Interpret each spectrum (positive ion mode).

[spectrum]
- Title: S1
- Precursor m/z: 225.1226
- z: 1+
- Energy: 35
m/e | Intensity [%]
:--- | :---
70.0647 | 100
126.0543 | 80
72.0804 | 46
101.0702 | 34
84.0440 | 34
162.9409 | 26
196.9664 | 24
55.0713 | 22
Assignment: The ion is C11H17N2O3+. Confidence 0.99. RT 174 s.
Assigned peaks: m/z 70.0647 C4H8N+ loss of C7H9NO3 | m/z 72.0804 C4H10N+ loss of C7H7NO3 | m/z 84.0440 C4H6NO+ loss of C7H11NO2 | m/z 101.0702 C4H9N2O+ loss of C7H8O2 | m/z 126.0543 C6H8NO2+ loss of C5H9NO

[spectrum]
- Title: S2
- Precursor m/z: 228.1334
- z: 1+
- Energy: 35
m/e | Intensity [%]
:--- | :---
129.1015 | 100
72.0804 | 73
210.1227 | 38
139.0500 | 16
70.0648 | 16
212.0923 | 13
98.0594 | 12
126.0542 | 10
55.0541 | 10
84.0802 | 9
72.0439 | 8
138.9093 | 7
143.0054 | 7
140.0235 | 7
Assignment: C10H18N3O3+; most likely C10H17N3O3 as [M+H]+. No structure assigned. Confidence 0.87. RT 174 s.
Assigned peaks: m/z 55.0541 C4H7+ loss of C6H11N3O3 | m/z 70.0648 C4H8N+ loss of C6H10N2O3 | m/z 72.0439 C3H6NO+ loss of C7H12N2O2 | m/z 72.0804 C4H10N+ loss of C6H8N2O3 | m/z 84.0802 C5H10N+ loss of C5H8N2O3 | m/z 98.0594 C5H8NO+ loss of C5H10N2O2 | m/z 126.0542 C6H8NO2+ loss of C4H10N2O | m/z 129.1015 C6H13N2O+ loss of C4H5NO2 | m/z 139.0500 C6H7N2O2+ loss of C4H11NO | m/z 210.1227 C10H16N3O2+ loss of H2O

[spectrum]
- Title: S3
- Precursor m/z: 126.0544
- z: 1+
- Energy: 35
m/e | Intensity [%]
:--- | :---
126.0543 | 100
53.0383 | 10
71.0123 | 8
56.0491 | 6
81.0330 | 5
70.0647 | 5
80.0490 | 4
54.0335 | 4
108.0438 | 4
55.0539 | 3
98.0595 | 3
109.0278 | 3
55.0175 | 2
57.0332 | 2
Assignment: The ion is C6H8NO2+. Confidence 1.00. RT 175 s.
Assigned peaks: m/z 53.0383 C4H5+ loss of C2H3NO2 | m/z 54.0335 C3H4N+ loss of C3H4O2 | m/z 55.0175 C3H3O+ loss of C3H5NO | m/z 55.0539 C4H7+ loss of C2HNO2 | m/z 56.0491 C3H6N+ loss of C3H2O2 | m/z 57.0332 C3H5O+ loss of C3H3NO | m/z 70.0647 C4H8N+ loss of C2O2 | m/z 71.0123 C3H3O2+ loss of C3H5N | m/z 80.0490 C5H6N+ loss of CH2O2 | m/z 81.0330 C5H5O+ loss of CH3NO | m/z 98.0595 C5H8NO+ loss of CO | m/z 108.0438 C6H6NO+ loss of H2O | m/z 109.0278 C6H5O2+ loss of NH3 | m/z 126.0543 C6H8NO2+ (precursor)

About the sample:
Species: Homo sapiens
MS platform: Obitrap ID-X Tribrid
Material: tibial bone
Decomposition stage: Skeletonised
Method: HILIC, positive ESI, metabolomics
Clinical group: deceased body donor
Time: 790 days post-mortem
Study: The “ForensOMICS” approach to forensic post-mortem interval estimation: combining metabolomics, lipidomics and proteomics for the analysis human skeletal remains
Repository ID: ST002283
